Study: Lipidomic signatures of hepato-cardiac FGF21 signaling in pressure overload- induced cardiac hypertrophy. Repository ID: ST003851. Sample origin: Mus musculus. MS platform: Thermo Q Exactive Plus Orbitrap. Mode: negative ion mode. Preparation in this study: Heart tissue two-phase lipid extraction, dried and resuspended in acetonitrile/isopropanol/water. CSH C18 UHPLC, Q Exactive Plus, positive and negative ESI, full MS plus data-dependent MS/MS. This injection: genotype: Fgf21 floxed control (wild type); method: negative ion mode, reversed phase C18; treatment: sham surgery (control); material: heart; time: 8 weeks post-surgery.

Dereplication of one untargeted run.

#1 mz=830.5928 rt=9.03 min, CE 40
above 50% of base peak: 279.2328 [C18H31O2-]. 15-50%: 770.5725 / 283.2640 [C18H35O2-]. 4-15%: 78.9575. below 4%: 508.3404 / 168.0425 / 281.2488.
Best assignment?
[M+HCOO]- of PC 18:0_18:2, C44H84NO8P (rule-based lipid annotation).

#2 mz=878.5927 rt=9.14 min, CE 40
above 50% of base peak: 327.2343 / 818.5666 / 283.2649 [C18H35O2-]. 15-50%: 78.9577 / 96.0049 / 345.0579 / 92.1033.
What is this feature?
Lipid: PC 18:0_22:6 (C48H84NO8P, [M+HCOO]-).

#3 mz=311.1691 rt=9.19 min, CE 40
above 50% of base peak: 311.1687 [C17H27O3S- precursor]. 15-50%: 183.0113 [C8H7O3S-]. 4-15%: 197.0272 [C9H9O3S-]. below 4%: 184.0191 / 216.0091 / 79.9555 / 170.0029.
What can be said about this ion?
Ion C17H27O3S-, likely [M-H]- of C17H28O3S; structure open. Class: Benzene and substituted derivatives. Estimated probability 0.99.
Candidates for C17H28O3S [M-H]-, with the chance of each: 4-undecan-3-ylbenzenesulfonic acid, CCCCCCCCC(CC)c1ccc(S(=O)(=O)O)cc1 13% | 4-undecan-6-ylbenzenesulfonic acid, CCCCCC(CCCCC)c1ccc(S(=O)(=O)O)cc1 11% | C11-LAS, CCCCCCC(CCCC)c1ccc(S(=O)(=O)O)cc1 7% | 4-undecan-2-ylbenzenesulfonic acid, CCCCCCCCCC(C)c1ccc(S(=O)(=O)O)cc1 7% | not listed 62%

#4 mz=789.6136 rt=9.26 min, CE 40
above 50% of base peak: 78.9575 / 729.5919 [C41H82N2O6P- (C2H4O2 lost)]. 15-50%: 168.0422 [C4H11NO4P-] / 281.2477 [C18H33O2-]. 4-15%: 282.2516 / 339.6607 / 479.4875. below 4%: 266.3060 / 136.0939.
What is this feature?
Fragments are those of a sphingomyelin. Mass fits SM 37:1;O2, C42H85N2O6P, as [M+HCOO]-.

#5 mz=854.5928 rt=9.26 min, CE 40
above 50% of base peak: 303.2323 [C20H31O2-] / 283.2639 [C18H35O2-] / 794.5743. 15-50%: 78.9575 / 168.0425 [C4H11NO4P-]. 4-15%: 508.3382 / 70.9320 / 612.2866 / 532.6383 / 75.0692 / 133.9282.
Which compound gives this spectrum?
Head-group and chain ions give phosphatidylcholine: PC 18:0_20:4, C46H84NO8P, [M+HCOO]-. Chain lengths come from the fragments; sn-positions and double-bond positions are open.

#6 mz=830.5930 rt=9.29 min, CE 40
above 50% of base peak: 279.2329 [C18H31O2-]. 15-50%: 770.5716 [C43H81NO8P- (C2H4O2 lost)] / 283.2638 [C18H35O2-]. 4-15%: 78.9576 / 281.2496 / 508.3400 [C25H51NO7P-]. below 4%: 168.0424 / 702.1769 / 751.9263 / 660.1889 / 722.2816 / 631.2816.
Annotation?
PC 18:0_18:2, C44H84NO8P, [M+HCOO]-; phosphatidylcholine by its class-specific fragments.

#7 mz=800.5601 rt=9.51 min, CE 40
above 50% of base peak: 327.2335 [C22H31O2-]. 15-50%: 78.9575 / 283.2442 / 800.5649 [C47H79NO7P- precursor] / 490.3290 [C25H49NO6P-]. 4-15%: 472.3175 / 140.0106 / 783.7776 / 370.3273 / 654.2122 / 540.2855.
Which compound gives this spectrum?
Ion C47H79NO7P-, likely [M-H]- of C47H80NO7P; structure open. Class: Glycerophospholipids. Estimated probability 0.96.

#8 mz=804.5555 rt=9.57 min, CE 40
above 50% of base peak: 327.2338 / 297.2800 [C19H37O2-]. 15-50%: 78.9575 / 804.5515 [C46H79NO8P- precursor] / 281.2469. 4-15%: 283.2436 [C21H31-] / 744.5593 / 140.0109 [C2H7NO4P-] / 67.0213 / 766.4822 / 166.1934 / 110.9507 / 162.1070.
Best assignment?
Lipid: PE 19:0_22:6 (C46H80NO8P, [M-H]-).

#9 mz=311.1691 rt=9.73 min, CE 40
above 50% of base peak: 311.1687 [C17H27O3S- precursor]. 15-50%: 183.0113 [C8H7O3S-]. 4-15%: 197.0271 [C9H9O3S-]. below 4%: 184.0199 / 170.0034 / 216.0098 / 79.9557 / 119.0487.
What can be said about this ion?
Ion C17H27O3S-, likely [M-H]- of C17H28O3S; structure open. Class: Benzene and substituted derivatives. Estimated probability 0.99.
Candidates for C17H28O3S [M-H]-, with the chance of each: 4-undecan-3-ylbenzenesulfonic acid, CCCCCCCCC(CC)c1ccc(S(=O)(=O)O)cc1 13% | 4-undecan-6-ylbenzenesulfonic acid, CCCCCC(CCCCC)c1ccc(S(=O)(=O)O)cc1 11% | C11-LAS, CCCCCCC(CCCC)c1ccc(S(=O)(=O)O)cc1 7% | 4-undecan-2-ylbenzenesulfonic acid, CCCCCCCCCC(C)c1ccc(S(=O)(=O)O)cc1 7% | not listed 62%

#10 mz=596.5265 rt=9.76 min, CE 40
above 50% of base peak: 550.5207 [C35H68NO3- (CH2O2 lost)]. 15-50%: 359.8650 / 244.9075 / 82.9530.
What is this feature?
Composition C36H70NO5-; not identified further. Class: Sphingolipids. Estimated probability 0.97.

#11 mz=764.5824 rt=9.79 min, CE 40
above 50% of base peak: 255.2335 [C16H31O2-] / 704.5598 [C39H79NO7P- (C2H4O2 lost)]. 15-50%: 61.9867. 4-15%: 449.6673 / 612.3300 / 274.1667 [C13H24NO5-].
What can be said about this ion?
Composition C41H83NO9P-; not identified further. Class: Glycerophospholipids. Estimated probability 0.96.

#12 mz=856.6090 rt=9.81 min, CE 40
above 50% of base peak: 305.2483 [C20H33O2-] / 283.2642 [C18H35O2-]. 15-50%: 796.5899. 4-15%: 78.9575 / 168.0423 [C4H11NO4P-] / 202.8070 / 608.8093 / 239.1693 / 472.0804 / 323.7067.
Which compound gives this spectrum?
Level 3: PC 18:0_20:3 | C46H86NO8P | [M+HCOO]-. Double-bond positions are not determined.
